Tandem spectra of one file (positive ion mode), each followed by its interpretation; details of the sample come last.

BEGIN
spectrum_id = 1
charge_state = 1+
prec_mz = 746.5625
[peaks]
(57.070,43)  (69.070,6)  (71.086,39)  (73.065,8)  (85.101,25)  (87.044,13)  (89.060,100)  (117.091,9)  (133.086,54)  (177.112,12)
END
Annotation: Likely formula C37H76O13 ([M+NH4]+, ion C37H80NO13+). Class: Organooxygen compounds. Confidence 0.98. Observed at 5.8 min.
Ranked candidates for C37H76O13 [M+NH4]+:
CCCCCCCCCCCCCOCCOCCOCCOCCOCCOCCOCCOCCOCCOCCOCCOCCO, p=0.30
CC(C)CCCCCCCCCCOCCOCCOCCOCCOCCOCCOCCOCCOCCOCCOCCOCCO, p=0.06
something else, p=0.64
Peaks:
57.070: C4H9+
69.070: C5H9+
71.086: C5H11+
73.065: C4H9O+
85.101: C6H13+
87.044: C4H7O2+
89.060: C4H9O2+
117.091: C6H13O2+
133.086: C6H13O3+
177.112: C8H17O4+

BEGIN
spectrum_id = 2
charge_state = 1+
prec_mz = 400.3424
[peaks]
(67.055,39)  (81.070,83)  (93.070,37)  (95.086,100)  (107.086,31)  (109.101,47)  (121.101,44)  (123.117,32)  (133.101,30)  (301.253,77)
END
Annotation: The ion is C23H46NO4+. Confidence 0.98. Observed at 5.0 min.
Peaks:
67.055: C5H7+
81.070: C6H9+
93.070: C7H9+
95.086: C7H11+
107.086: C8H11+
109.101: C8H13+
121.101: C9H13+
123.117: C9H15+
133.101: C10H13+
301.253: C21H33O+ (loss of C2H13NO3)

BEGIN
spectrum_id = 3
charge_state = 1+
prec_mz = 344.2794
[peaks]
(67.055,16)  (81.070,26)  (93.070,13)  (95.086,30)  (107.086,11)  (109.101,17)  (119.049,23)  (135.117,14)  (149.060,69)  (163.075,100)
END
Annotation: The ion is C19H38NO4+. Confidence 0.99. Observed at 5.3 min.
Peaks:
67.055: C5H7+
81.070: C6H9+
93.070: C7H9+
95.086: C7H11+
107.086: C8H11+
109.101: C8H13+
119.049: C8H7O+
135.117: C10H15+
149.060: C9H9O2+ (loss of C10H29NO2)
163.075: C10H11O2+ (loss of C9H27NO2)

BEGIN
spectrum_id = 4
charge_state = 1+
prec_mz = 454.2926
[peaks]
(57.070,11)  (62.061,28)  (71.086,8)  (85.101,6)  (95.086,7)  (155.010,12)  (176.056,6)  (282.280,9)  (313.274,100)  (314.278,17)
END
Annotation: lysophosphatidylethanolamine; LPE 16:0; C21H44NO7P; [M+H]+. Observed at 5.2 min.
Peaks:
57.070: C4H9+
62.061: C2H8NO+
71.086: C5H11+
85.101: C6H13+
95.086: C7H11+
155.010: C3H8O5P+
282.280: C18H36NO+ (loss of C3H9O6P)
313.274: C19H37O3+ (loss of C2H8NO4P)

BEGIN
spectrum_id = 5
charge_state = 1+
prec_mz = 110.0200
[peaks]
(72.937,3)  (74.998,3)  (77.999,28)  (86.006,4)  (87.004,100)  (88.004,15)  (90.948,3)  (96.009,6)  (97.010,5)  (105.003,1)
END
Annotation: Unassigned. Observed at 5.1 min.

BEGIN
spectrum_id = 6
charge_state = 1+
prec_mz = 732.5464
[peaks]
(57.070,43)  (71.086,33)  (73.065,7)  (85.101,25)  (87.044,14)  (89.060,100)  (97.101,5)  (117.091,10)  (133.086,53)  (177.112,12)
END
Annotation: Likely formula C36H74O13 ([M+NH4]+, ion C36H78NO13+). Confidence 0.92. Observed at 5.6 min.
Ranked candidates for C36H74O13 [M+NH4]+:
CCCCCCCCCCCCOCCOCCOCCOCCOCCOCCOCCOCCOCCOCCOCCOCCO, p=0.46
something else, p=0.54
Peaks:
57.070: C4H9+
71.086: C5H11+
73.065: C4H9O+
85.101: C6H13+
87.044: C4H7O2+
89.060: C4H9O2+
97.101: C7H13+
117.091: C6H13O2+
133.086: C6H13O3+
177.112: C8H17O4+

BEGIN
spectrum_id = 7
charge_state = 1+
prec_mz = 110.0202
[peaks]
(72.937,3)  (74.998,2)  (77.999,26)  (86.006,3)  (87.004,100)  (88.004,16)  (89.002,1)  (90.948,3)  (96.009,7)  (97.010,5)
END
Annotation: Unassigned. Observed at 5.3 min.

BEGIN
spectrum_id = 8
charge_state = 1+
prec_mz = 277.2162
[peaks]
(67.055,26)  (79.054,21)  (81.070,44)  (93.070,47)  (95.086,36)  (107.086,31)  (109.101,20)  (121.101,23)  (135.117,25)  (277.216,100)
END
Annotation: The ion is C18H29O2+. Confidence 1.00. Observed at 4.9 min.
Peaks:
67.055: C5H7+
79.054: C6H7+ (loss of C12H22O2)
81.070: C6H9+ (loss of C12H20O2)
93.070: C7H9+ (loss of C11H20O2)
95.086: C7H11+ (loss of C11H18O2)
107.086: C8H11+ (loss of C10H18O2)
109.101: C8H13+ (loss of C10H16O2)
121.101: C9H13+ (loss of C9H16O2)
135.117: C10H15+ (loss of C8H14O2)
277.216: C18H29O2+ (precursor)

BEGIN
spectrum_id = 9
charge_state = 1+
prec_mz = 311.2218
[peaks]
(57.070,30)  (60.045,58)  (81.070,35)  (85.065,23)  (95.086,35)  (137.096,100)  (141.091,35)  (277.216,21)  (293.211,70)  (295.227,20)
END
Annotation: The ion is C18H31O4+. Confidence 1.00. Observed at 4.9 min.
Peaks:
57.070: C4H9+
81.070: C6H9+
85.065: C5H9O+
95.086: C7H11+
137.096: C9H13O+ (loss of C9H18O3)
141.091: C8H13O2+ (loss of C10H18O2)
293.211: C18H29O3+ (loss of H2O)

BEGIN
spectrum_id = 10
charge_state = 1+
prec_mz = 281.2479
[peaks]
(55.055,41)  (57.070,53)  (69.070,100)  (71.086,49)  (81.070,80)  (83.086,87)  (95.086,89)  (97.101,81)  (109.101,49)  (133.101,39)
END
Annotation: The ion is C18H33O2+. Confidence 1.00. Observed at 5.0 min.
Peaks:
55.055: C4H7+
57.070: C4H9+
69.070: C5H9+
71.086: C5H11+
81.070: C6H9+
83.086: C6H11+ (loss of C12H22O2)
95.086: C7H11+ (loss of C11H22O2)
97.101: C7H13+ (loss of C11H20O2)
109.101: C8H13+ (loss of C10H20O2)
133.101: C10H13+ (loss of C8H20O2)

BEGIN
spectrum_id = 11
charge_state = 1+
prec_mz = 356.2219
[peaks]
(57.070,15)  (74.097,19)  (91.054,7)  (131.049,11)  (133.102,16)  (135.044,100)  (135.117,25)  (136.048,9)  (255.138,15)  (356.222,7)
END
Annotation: The ion is C22H30NO3+. Confidence 1.00. Observed at 5.7 min.
Peaks:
57.070: C4H9+
74.097: C4H12N+
91.054: C7H7+
131.049: C9H7O+
133.102: C10H13+
135.044: C8H7O2+
135.117: C10H15+
255.138: C17H19O2+ (loss of C5H11NO)
356.222: C22H30NO3+ (precursor)

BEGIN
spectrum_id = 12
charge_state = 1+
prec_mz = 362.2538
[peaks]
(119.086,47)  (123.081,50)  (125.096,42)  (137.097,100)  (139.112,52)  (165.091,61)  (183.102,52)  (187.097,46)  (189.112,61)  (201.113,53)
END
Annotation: The ion is C18H36NO6+. Confidence 1.00. Observed at 4.9 min.
Peaks:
119.086: C9H11+
123.081: C8H11O+
125.096: C8H13O+
137.097: C9H13O+
139.112: C9H15O+
165.091: C10H13O2+ (loss of C8H23NO4)
183.102: C10H15O3+ (loss of C8H21NO3)
187.097: C9H15O4+ (loss of C9H21NO2)
189.112: C9H17O4+ (loss of C9H19NO2)
201.113: C10H17O4+ (loss of C8H19NO2)

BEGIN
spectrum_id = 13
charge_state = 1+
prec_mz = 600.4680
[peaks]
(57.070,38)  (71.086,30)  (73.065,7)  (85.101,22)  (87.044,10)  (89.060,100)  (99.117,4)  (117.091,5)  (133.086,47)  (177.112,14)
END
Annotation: Level 2: Polidocanol | C30H62O10 | [M+NH4]+ | CCCCCCCCCCCCOCCOCCOCCOCCOCCOCCOCCOCCOCCO The spectrum does not place double bonds or branches. Observed at 5.8 min.
Peaks:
57.070: C4H9+
71.086: C5H11+
73.065: C4H9O+
85.101: C6H13+
87.044: C4H7O2+
89.060: C4H9O2+
99.117: C7H15+
117.091: C6H13O2+
133.086: C6H13O3+
177.112: C8H17O4+

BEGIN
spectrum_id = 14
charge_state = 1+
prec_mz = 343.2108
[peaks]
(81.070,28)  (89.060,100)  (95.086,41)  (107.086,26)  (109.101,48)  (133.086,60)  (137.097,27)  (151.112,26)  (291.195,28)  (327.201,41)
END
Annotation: Likely formula C18H30O6 ([M+H]+, ion C18H31O6+). Confidence 0.91. Observed at 4.9 min.
Peaks:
81.070: C6H9+
89.060: C4H9O2+
95.086: C7H11+
107.086: C8H11+
109.101: C8H13+
133.086: C6H13O3+
137.097: C9H13O+
151.112: C10H15O+ (loss of C8H16O5)

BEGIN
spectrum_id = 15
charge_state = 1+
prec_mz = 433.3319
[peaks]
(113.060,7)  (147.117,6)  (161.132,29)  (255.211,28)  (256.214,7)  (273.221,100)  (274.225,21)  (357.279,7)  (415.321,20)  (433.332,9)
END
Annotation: Likely formula C27H44O4 ([M+H]+, ion C27H45O4+). Confidence 0.96. Observed at 5.7 min.
Peaks:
113.060: C6H9O2+
147.117: C11H15+
161.132: C12H17+
255.211: C19H27+ (loss of C8H18O4)
273.221: C19H29O+ (loss of C8H16O3)
357.279: C24H37O2+ (loss of C3H8O2)
415.321: C27H43O3+ (loss of H2O)
433.332: C27H45O4+ (precursor)

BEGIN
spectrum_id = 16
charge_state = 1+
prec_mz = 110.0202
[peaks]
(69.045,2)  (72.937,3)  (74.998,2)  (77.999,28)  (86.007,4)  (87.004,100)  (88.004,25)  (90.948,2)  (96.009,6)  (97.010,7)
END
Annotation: Unassigned. Observed at 5.8 min.

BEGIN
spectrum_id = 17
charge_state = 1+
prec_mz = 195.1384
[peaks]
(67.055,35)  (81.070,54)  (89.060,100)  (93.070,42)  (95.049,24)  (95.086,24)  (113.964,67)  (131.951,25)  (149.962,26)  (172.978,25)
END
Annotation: The ion is C12H19O2+. Confidence 1.00. Observed at 4.9 min.
Peaks:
67.055: C5H7+ (loss of C7H12O2)
81.070: C6H9+ (loss of C6H10O2)
93.070: C7H9+ (loss of C5H10O2)
95.049: C6H7O+ (loss of C6H12O)
95.086: C7H11+ (loss of C5H8O2)

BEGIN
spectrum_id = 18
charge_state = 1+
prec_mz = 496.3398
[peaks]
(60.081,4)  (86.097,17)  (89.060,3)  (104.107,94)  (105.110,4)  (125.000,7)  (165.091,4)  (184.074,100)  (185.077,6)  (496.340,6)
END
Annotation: lysophosphatidylcholine; LPC 16:0; C24H50NO7P; [M+H]+. The spectrum gives chain length, not branching or attachment site. Observed at 5.3 min.
Peaks:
60.081: C3H10N+
86.097: C5H12N+
104.107: C5H14NO+
125.000: C2H6O4P+
165.091: C10H13O2+
184.074: C5H15NO4P+
496.340: C24H51NO7P+ (precursor)

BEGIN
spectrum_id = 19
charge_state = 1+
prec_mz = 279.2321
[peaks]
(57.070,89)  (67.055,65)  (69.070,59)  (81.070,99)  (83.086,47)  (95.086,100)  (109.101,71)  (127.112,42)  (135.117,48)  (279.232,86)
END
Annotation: The ion is C18H31O2+. Confidence 1.00. Observed at 5.1 min.
Peaks:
57.070: C4H9+
67.055: C5H7+
69.070: C5H9+
81.070: C6H9+ (loss of C12H22O2)
83.086: C6H11+ (loss of C12H20O2)
95.086: C7H11+ (loss of C11H20O2)
109.101: C8H13+ (loss of C10H18O2)
127.112: C8H15O+ (loss of C10H16O)
135.117: C10H15+ (loss of C8H16O2)
279.232: C18H31O2+ (precursor)

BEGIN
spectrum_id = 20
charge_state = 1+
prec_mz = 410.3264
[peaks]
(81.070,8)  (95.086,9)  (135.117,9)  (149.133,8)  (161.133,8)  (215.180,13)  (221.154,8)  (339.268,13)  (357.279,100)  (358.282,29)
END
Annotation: C24H40O4, seen as [M+NH4]+. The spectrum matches Deoxycholic acid, CC(CCC(=O)O)C1CCC2C3CCC4CC(O)CCC4(C)C3CC(O)C12C (MSI level 2). Alternative with the same formula: ChenoDeoxyCholic acid (CC(CCC(=O)O)C1CCC2C3C(O)CC4CC(O)CCC4(C)C3CCC12C). Observed at 4.9 min.
Peaks:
81.070: C6H9+
95.086: C7H11+
135.117: C10H15+
149.133: C11H17+
161.133: C12H17+
215.180: C16H23+ (loss of C8H21NO4)
221.154: C14H21O2+ (loss of C10H23NO2)
339.268: C24H35O+ (loss of H9NO3)
357.279: C24H37O2+ (loss of 2 H2O + NH3)

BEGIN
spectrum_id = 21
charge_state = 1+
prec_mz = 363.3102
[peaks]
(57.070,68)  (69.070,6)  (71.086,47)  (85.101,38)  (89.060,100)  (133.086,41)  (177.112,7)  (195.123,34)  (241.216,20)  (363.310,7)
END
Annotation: Tentative: 3,6,9,12-Tetraoxatetracosan-1-ol (C20H42O5, [M+H]+), C(COCCCCCCCCCCCC)OCCOCCOCCO, or a close isomer. Chain, branch and double-bond positions are not determined. Observed at 5.8 min.
Peaks:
57.070: C4H9+
69.070: C5H9+
71.086: C5H11+
85.101: C6H13+
195.123: C8H19O5+ (loss of C12H24)
363.310: C20H43O5+ (precursor)

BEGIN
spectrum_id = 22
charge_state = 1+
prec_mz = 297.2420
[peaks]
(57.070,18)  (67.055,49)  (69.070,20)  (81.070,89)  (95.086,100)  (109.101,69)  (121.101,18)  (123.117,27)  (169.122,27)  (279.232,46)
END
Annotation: The ion is C18H33O3+. Confidence 1.00. Observed at 5.8 min.
Peaks:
57.070: C4H9+
67.055: C5H7+
69.070: C5H9+
81.070: C6H9+
95.086: C7H11+
109.101: C8H13+ (loss of C10H20O3)
121.101: C9H13+ (loss of C9H20O3)
123.117: C9H15+ (loss of C9H18O3)
169.122: C10H17O2+ (loss of C8H16O)
279.232: C18H31O2+ (loss of H2O)

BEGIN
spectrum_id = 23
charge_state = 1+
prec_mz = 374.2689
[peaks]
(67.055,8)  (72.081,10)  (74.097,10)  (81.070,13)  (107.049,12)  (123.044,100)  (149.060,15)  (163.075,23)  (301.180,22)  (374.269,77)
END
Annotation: Likely formula C23H35NO3 ([M+H]+, ion C23H36NO3+). Confidence 0.96. Observed at 5.3 min.
Ranked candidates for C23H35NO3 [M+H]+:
CC(C)CNC(=O)C=CC=CCCCCCCCCc1ccc(O)c(O)c1 (in silico), p=0.20
something else, p=0.80
Peaks:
67.055: C5H7+
72.081: C4H10N+
74.097: C4H12N+
81.070: C6H9+
107.049: C7H7O+
123.044: C7H7O2+
149.060: C9H9O2+
163.075: C10H11O2+
301.180: C19H25O3+ (loss of C4H11N)
374.269: C23H36NO3+ (precursor)

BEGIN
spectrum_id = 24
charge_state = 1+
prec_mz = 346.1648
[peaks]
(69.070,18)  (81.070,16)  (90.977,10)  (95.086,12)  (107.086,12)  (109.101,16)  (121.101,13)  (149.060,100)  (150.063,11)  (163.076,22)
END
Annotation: Likely formula C19H20O5 ([M+NH4]+, ion C19H24NO5+). Confidence 0.95. Observed at 5.1 min.
Ranked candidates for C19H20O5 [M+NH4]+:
3-(2-benzoyloxyethoxy)propyl benzoate, O=C(OCCCOCCOC(=O)c1ccccc1)c1ccccc1, p=0.07
2-(2-benzoyloxypropoxy)ethyl benzoate, CC(COCCOC(=O)c1ccccc1)OC(=O)c1ccccc1, p=0.06
something else, p=0.87
Peaks:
69.070: C5H9+
81.070: C6H9+
95.086: C7H11+
107.086: C8H11+
109.101: C8H13+
121.101: C9H13+
149.060: C9H9O2+ (loss of C10H15NO3)
163.076: C10H11O2+ (loss of C9H13NO3)

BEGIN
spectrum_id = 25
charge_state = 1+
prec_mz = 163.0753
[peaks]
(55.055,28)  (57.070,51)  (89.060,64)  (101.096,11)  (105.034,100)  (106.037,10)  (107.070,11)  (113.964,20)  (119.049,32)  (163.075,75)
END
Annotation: The ion is C10H11O2+. Confidence 0.99. Observed at 5.3 min.
Ranked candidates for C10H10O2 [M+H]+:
Benzoylacetone, CC(=O)CC(=O)c1ccccc1, p=0.15
Allyl benzoate, C=CCOC(=O)c1ccccc1, p=0.04
something else, p=0.81
Peaks:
55.055: C4H7+ (loss of C6H4O2)
105.034: C7H5O+ (loss of C3H6O)
119.049: C8H7O+ (loss of C2H4O)
163.075: C10H11O2+ (precursor)

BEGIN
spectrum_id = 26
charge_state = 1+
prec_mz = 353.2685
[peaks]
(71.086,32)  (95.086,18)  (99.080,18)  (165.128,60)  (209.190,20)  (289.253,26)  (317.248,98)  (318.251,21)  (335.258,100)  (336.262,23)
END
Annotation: Likely formula C21H36O4 ([M+H]+, ion C21H37O4+). Confidence 0.92. Observed at 5.8 min.
Peaks:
71.086: C5H11+
95.086: C7H11+
99.080: C6H11O+
165.128: C11H17O+ (loss of C10H20O3)
209.190: C14H25O+ (loss of C7H12O3)
289.253: C20H33O+ (loss of CH2O2 + H2O)
317.248: C21H33O2+ (loss of 2 H2O)
335.258: C21H35O3+ (loss of H2O)

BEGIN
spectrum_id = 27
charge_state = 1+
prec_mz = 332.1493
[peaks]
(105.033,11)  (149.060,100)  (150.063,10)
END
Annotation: [M+NH4]+ of C18H18O5: Diethylene glycol dibenzoate, O=C(OCCOCCOC(=O)c1ccccc1)c1ccccc1. Confidence 0.97. Observed at 5.0 min.
Ranked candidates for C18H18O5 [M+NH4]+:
Diethylene glycol dibenzoate, O=C(OCCOCCOC(=O)c1ccccc1)c1ccccc1, p=0.97
something else, p=0.03
Peaks:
105.033: C7H5O+ benzoyl
149.060: C9H9O2+ (*CCOC(=O)c1ccccc1)

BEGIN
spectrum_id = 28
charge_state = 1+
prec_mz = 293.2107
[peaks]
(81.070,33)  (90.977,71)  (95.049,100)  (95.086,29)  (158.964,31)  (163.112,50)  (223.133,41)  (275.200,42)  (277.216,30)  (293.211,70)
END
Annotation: The ion is C18H29O3+. May be an in-source fragment. Confidence 1.00. Observed at 5.2 min.
Peaks:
81.070: C6H9+
95.049: C6H7O+ (loss of C12H22O2)
95.086: C7H11+ (loss of C11H18O3)
163.112: C11H15O+ (loss of C7H14O2)
223.133: C13H19O3+ (loss of C5H10)
275.200: C18H27O2+ (loss of H2O)
293.211: C18H29O3+ (precursor)

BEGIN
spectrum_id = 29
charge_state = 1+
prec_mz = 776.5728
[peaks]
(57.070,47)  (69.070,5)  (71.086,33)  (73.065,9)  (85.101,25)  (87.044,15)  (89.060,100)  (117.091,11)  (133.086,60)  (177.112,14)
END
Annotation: Likely formula C38H78O14 ([M+NH4]+, ion C38H82NO14+). Confidence 0.93. Observed at 5.6 min.
Ranked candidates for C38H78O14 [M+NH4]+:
CCCCCCCCCCCCOCCOCCOCCOCCOCCOCCOCCOCCOCCOCCOCCOCCOCCO, p=0.47
something else, p=0.53
Peaks:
57.070: C4H9+
69.070: C5H9+
71.086: C5H11+
73.065: C4H9O+
85.101: C6H13+
87.044: C4H7O2+
89.060: C4H9O2+
117.091: C6H13O2+
133.086: C6H13O3+
177.112: C8H17O4+

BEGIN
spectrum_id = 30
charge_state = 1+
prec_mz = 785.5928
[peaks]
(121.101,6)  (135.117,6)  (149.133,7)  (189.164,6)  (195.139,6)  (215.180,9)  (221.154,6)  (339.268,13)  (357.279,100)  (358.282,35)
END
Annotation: The ion is C48H81O8+. Class: Steroids and steroid derivatives. Confidence 1.00. Observed at 5.0 min.
Ranked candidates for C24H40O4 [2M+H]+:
Deoxycholic acid, CC(CCC(=O)O)C1CCC2C3CCC4CC(O)CCC4(C)C3CC(O)C12C, p=0.30
ChenoDeoxyCholic acid, CC(CCC(=O)O)C1CCC2C3C(O)CC4CC(O)CCC4(C)C3CCC12C, p=0.13
Hyodeoxycholic acid, CC(CCC(=O)O)C1CCC2C3CC(O)C4CC(O)CCC4(C)C3CCC12C, p=0.05
CC(CCC(=O)O)C1CCC2C3CCC4CC(O)CCC4(C)C3C(O)CC12C, p=0.04
1beta,3alpha-Dihydroxy-5beta-cholan-24-oic Acid, CC(CCC(=O)O)C1CCC2C3CCC4CC(O)CC(O)C4(C)C3CCC12C, p=0.03
something else, p=0.45
Peaks:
121.101: C9H13+
135.117: C10H15+
149.133: C11H17+
189.164: C14H21+
195.139: C12H19O2+
215.180: C16H23+
221.154: C14H21O2+
339.268: C24H35O+
357.279: C24H37O2+

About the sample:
Source: Homo sapiens
Acquired on: Q Exactive
Study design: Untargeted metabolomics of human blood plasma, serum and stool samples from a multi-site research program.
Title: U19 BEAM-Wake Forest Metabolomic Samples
